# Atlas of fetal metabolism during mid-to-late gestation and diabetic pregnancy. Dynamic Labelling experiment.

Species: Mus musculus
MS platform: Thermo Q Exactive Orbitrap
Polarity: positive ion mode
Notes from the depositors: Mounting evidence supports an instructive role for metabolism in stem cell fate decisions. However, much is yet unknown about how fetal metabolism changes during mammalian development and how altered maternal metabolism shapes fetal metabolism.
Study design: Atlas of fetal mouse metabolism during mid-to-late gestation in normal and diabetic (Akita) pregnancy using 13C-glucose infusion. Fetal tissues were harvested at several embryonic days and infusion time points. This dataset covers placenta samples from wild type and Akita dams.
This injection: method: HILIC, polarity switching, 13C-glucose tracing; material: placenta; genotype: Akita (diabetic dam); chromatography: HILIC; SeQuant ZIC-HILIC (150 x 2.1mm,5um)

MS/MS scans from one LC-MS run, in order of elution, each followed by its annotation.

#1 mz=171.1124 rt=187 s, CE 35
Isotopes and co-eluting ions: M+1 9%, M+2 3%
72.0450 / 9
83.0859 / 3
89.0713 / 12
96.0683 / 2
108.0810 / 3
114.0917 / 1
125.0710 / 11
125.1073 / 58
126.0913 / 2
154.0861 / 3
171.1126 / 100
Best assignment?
Composition C8H15N2O2+; not identified further. Estimated probability 0.99.
Annotated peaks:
171.1126 = C8H15N2O2+ precursor
154.0861 = C8H12NO2+ loss of NH3
126.0913 = C7H12NO+ loss of CH3NO
125.1073 = C7H13N2+ loss of CH2O2
125.0710 = C6H9N2O+ loss of C2H6O
108.0810 = C7H10N+ loss of CH5NO2
89.0713 = C3H9N2O+ loss of C5H6O
83.0859 = C6H11+ loss of C2H4N2O2
72.0450 = C3H6NO+ loss of C5H9NO

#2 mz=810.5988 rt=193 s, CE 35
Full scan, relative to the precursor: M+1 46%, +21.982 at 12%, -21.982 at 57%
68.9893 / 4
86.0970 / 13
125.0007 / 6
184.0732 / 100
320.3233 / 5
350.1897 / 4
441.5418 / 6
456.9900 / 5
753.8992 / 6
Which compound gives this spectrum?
[M+H]+ of PC 38:4, C46H84NO8P (rule-based lipid annotation). Only the total of carbons and double bonds is known.
Annotated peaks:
184.0732 = C5H15NO4P+
125.0007 = C2H6O4P+
86.0970 = C5H12N+

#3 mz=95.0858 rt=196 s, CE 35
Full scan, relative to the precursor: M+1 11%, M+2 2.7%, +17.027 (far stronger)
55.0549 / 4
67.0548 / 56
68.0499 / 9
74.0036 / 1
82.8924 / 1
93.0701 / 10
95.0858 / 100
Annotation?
Composition C7H11+; not identified further. Estimated probability 1.00.
Annotated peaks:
95.0858 = C7H11+ precursor
67.0548 = C5H7+ loss of C2H4
55.0549 = C4H7+ loss of C3H4

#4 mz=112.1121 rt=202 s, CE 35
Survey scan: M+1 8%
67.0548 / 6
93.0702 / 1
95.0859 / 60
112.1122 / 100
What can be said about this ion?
Composition C7H14N+; not identified further. Estimated probability 1.00.
Annotated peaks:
112.1122 = C7H14N+ precursor
95.0859 = C7H11+ loss of NH3
67.0548 = C5H7+ loss of C2H7N

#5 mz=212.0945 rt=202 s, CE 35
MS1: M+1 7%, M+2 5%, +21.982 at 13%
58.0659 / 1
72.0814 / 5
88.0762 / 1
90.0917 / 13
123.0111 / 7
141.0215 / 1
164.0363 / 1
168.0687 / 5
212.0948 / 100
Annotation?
Composition C7H18NO4S+; not identified further. Estimated probability 1.00.
Annotated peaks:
212.0948 = C7H18NO4S+ precursor
168.0687 = C5H14NO3S+ loss of C2H4O
141.0215 = C3H9O4S+ loss of C4H9N
123.0111 = C3H7O3S+ loss of C4H11NO
90.0917 = C4H12NO+
88.0762 = C4H10NO+
72.0814 = C4H10N+
58.0659 = C3H8N+

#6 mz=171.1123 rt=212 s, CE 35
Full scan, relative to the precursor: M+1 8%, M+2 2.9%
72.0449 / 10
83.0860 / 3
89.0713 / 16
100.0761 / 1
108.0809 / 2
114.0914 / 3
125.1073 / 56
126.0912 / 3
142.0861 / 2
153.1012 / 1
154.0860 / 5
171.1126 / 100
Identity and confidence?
Composition C8H15N2O2+; not identified further. Estimated probability 0.99.
Annotated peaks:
171.1126 = C8H15N2O2+ precursor
154.0860 = C8H12NO2+ loss of NH3
126.0912 = C7H12NO+ loss of CH3NO
125.1073 = C7H13N2+ loss of CH2O2
114.0914 = C6H12NO+ loss of C2H3NO
89.0713 = C3H9N2O+ loss of C5H6O
83.0860 = C6H11+ loss of C2H4N2O2
72.0449 = C3H6NO+ loss of C5H9NO

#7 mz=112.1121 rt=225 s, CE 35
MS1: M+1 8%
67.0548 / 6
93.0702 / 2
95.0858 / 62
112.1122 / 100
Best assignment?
Composition C7H14N+; not identified further. Estimated probability 1.00.
Annotated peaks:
112.1122 = C7H14N+ precursor
95.0858 = C7H11+ loss of NH3
67.0548 = C5H7+ loss of C2H7N

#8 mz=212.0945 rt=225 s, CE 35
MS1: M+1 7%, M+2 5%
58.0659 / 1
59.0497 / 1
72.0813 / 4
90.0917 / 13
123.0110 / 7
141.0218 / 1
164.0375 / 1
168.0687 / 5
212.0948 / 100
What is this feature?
Composition C7H18NO4S+; not identified further. Likely class: Organic sulfonic acids and derivatives. Estimated probability 1.00.
Annotated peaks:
212.0948 = C7H18NO4S+ precursor
168.0687 = C5H14NO3S+ loss of C2H4O
164.0375 = C5H10NO3S+ loss of C2H8O
141.0218 = C3H9O4S+ loss of C4H9N
123.0110 = C3H7O3S+ loss of C4H11NO
90.0917 = C4H12NO+
72.0813 = C4H10N+
58.0659 = C3H8N+

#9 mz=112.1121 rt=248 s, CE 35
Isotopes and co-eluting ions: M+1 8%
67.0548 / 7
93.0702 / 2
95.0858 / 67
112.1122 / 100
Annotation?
Composition C7H14N+; not identified further. Estimated probability 1.00.
Annotated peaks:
112.1122 = C7H14N+ precursor
95.0858 = C7H11+ loss of NH3
67.0548 = C5H7+ loss of C2H7N

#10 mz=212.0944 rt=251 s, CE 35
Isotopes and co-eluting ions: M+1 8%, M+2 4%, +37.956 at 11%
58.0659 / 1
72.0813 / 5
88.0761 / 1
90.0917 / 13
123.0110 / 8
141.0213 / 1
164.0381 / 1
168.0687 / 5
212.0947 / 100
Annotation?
Composition C7H18NO4S+; not identified further. Likely class: Organic sulfonic acids and derivatives. Estimated probability 1.00.
Annotated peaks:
212.0947 = C7H18NO4S+ precursor
168.0687 = C5H14NO3S+ loss of C2H4O
164.0381 = C5H10NO3S+ loss of C2H8O
141.0213 = C3H9O4S+ loss of C4H9N
123.0110 = C3H7O3S+ loss of C4H11NO
90.0917 = C4H12NO+
88.0761 = C4H10NO+
72.0813 = C4H10N+
58.0659 = C3H8N+

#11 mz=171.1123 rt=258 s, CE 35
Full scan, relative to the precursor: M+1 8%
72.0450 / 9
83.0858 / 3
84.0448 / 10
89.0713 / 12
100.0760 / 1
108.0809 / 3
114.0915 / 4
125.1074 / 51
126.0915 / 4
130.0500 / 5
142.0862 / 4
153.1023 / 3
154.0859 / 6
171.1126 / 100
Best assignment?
Composition C8H15N2O2+; not identified further. Estimated probability 0.99.
Annotated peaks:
171.1126 = C8H15N2O2+ precursor
154.0859 = C8H12NO2+ loss of NH3
153.1023 = C8H13N2O+ loss of H2O
142.0862 = C7H12NO2+ loss of CH3N
126.0915 = C7H12NO+ loss of CH3NO
125.1074 = C7H13N2+ loss of CH2O2
114.0915 = C6H12NO+ loss of C2H3NO
108.0809 = C7H10N+ loss of CH5NO2
89.0713 = C3H9N2O+ loss of C5H6O
84.0448 = C4H6NO+ loss of C4H9NO
83.0858 = C6H11+ loss of C2H4N2O2
72.0450 = C3H6NO+ loss of C5H9NO

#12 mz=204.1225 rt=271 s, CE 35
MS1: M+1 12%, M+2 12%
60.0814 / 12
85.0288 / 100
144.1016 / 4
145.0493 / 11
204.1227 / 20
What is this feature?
Composition C9H18NO4+; not identified further. Estimated probability 1.00.
Annotated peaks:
204.1227 = C9H18NO4+ precursor
145.0493 = C6H9O4+ loss of C3H9N
85.0288 = C4H5O2+
60.0814 = C3H10N+

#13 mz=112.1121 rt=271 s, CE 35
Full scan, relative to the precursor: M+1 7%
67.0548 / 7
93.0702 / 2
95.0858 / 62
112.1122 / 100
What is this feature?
Composition C7H14N+; not identified further. Estimated probability 1.00.
Annotated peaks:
112.1122 = C7H14N+ precursor
95.0858 = C7H11+ loss of NH3
67.0548 = C5H7+ loss of C2H7N

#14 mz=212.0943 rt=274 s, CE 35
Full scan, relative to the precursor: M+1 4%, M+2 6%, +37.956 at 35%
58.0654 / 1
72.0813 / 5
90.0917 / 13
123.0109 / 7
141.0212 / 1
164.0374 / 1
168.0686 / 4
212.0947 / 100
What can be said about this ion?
Composition C7H18NO4S+; not identified further. Likely class: Organic sulfonic acids and derivatives. Estimated probability 1.00.
Annotated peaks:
212.0947 = C7H18NO4S+ precursor
168.0686 = C5H14NO3S+ loss of C2H4O
164.0374 = C5H10NO3S+ loss of C2H8O
141.0212 = C3H9O4S+ loss of C4H9N
123.0109 = C3H7O3S+ loss of C4H11NO
90.0917 = C4H12NO+
72.0813 = C4H10N+
58.0654 = C3H8N+

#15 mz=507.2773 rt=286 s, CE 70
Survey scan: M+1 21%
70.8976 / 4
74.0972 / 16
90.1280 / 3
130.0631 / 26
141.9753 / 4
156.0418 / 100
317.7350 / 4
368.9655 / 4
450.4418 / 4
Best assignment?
Unknown.

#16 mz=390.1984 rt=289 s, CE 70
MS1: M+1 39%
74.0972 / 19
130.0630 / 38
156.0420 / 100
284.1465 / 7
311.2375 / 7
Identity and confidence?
No annotation.

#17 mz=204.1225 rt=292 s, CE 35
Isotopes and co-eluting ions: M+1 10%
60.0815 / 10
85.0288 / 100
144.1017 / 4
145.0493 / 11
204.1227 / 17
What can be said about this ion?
Composition C9H18NO4+; not identified further. Estimated probability 1.00.
Annotated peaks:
204.1227 = C9H18NO4+ precursor
145.0493 = C6H9O4+ loss of C3H9N
85.0288 = C4H5O2+
60.0815 = C3H10N+

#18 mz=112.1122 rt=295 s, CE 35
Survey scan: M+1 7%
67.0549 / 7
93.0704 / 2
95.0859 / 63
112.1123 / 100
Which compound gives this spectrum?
Composition C7H14N+; not identified further. Estimated probability 1.00.
Annotated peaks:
112.1123 = C7H14N+ precursor
95.0859 = C7H11+ loss of NH3
67.0549 = C5H7+ loss of C2H7N
